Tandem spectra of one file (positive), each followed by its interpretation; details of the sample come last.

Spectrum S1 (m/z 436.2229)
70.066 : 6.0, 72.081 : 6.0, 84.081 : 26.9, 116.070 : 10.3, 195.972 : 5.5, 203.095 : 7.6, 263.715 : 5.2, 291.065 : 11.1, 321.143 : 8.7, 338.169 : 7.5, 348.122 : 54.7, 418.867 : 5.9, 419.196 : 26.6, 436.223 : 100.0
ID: Likely formula C25H29N3O4 ([M+H]+, ion C25H30N3O4+). Elutes at 3.1 min.
Chance of each structure for C25H29N3O4 [M+H]+: Cadabicine, O=C1C=Cc2ccc(O)c(c2)Oc2ccc(cc2)C=CC(=O)NCCCNCCCCN1 (0.22); O=C1C=Cc2ccc(cc2)Oc2cc(ccc2O)C=CC(=O)NCCCNCCCCN1 (in silico) (0.06); other (0.72)
Annotated peaks: 70.066: C4H8N+; 72.081: C4H10N+; 84.081: C5H10N+; 116.070: C5H10NO2+; 291.065: C18H11O4+; 348.122: C21H18NO4+; 419.196: C25H27N2O4+; 436.223: C25H30N3O4+ (precursor)

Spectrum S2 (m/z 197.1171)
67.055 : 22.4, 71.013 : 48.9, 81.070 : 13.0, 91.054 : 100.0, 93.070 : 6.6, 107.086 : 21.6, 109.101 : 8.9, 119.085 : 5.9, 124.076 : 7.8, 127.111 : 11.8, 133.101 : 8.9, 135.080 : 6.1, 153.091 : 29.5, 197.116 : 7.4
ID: Ion formula C11H17O3+; adduct and structure open. Elutes at 3.1 min.
Annotated peaks: 67.055: C5H7+; 71.013: C3H3O2+; 81.070: C6H9+; 91.054: C7H7+; 93.070: C7H9+; 107.086: C8H11+; 109.101: C8H13+; 119.085: C9H11+; 127.111: C8H15O+; 133.101: C10H13+; 135.080: C9H11O+; 153.091: C9H13O2+; 197.116: C11H17O3+ (precursor)

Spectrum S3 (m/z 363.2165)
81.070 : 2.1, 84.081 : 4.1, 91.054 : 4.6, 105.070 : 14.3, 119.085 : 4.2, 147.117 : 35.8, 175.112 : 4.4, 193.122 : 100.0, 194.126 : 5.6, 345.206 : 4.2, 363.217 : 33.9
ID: Likely formula C21H30O5 ([M+H]+, ion C21H31O5+). Elutes at 3.1 min.
Annotated peaks: 91.054: C7H7+; 105.070: C8H9+; 119.085: C9H11+; 147.117: C11H15+; 175.112: C12H15O+; 193.122: C12H17O2+; 345.206: C21H29O4+; 363.217: C21H31O5+ (precursor)

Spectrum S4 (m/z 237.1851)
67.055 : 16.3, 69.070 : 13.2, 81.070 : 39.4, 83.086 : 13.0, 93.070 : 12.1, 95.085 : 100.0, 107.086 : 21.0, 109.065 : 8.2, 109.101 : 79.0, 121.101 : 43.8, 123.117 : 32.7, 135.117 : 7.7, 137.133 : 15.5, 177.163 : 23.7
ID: Likely formula C15H24O2 ([M+H]+, ion C15H25O2+). Elutes at 3.1 min.
Annotated peaks: 67.055: C5H7+; 69.070: C5H9+; 81.070: C6H9+; 83.086: C6H11+; 93.070: C7H9+; 95.085: C7H11+; 107.086: C8H11+; 109.065: C7H9O+; 109.101: C8H13+; 121.101: C9H13+; 123.117: C9H15+; 135.117: C10H15+; 137.133: C10H17+; 177.163: C13H21+

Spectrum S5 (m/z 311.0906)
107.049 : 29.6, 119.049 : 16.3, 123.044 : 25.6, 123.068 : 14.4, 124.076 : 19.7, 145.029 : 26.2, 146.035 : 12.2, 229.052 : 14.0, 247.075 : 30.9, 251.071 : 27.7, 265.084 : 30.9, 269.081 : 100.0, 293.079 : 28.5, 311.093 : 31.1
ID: Ion formula C18H15O5+; adduct and structure open. Elutes at 3.2 min.
Annotated peaks: 107.049: C7H7O+; 119.049: C8H7O+; 123.044: C7H7O2+; 145.029: C9H5O2+; 146.035: C9H6O2+•; 247.075: C17H11O2+; 251.071: C16H11O3+; 269.081: C16H13O4+; 311.093: C18H15O5+ (precursor)

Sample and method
Species: Mus musculus
Acquired on: Q Exactive
This injection: strain: C57BL/6N; method: C18 reverse phase, positive mode, Q Exactive; latitude and longitude as deposited: 42.06 N, 87.67 W; time: pre sleep deprivation; sleep: ad libitum; treatment: BBS (control); material: stool; extract: methanol-water (1:1)
Dataset: ONR Primary - Stool
Tags: sleep, GNPS, ONR, Stool, Metabolomics
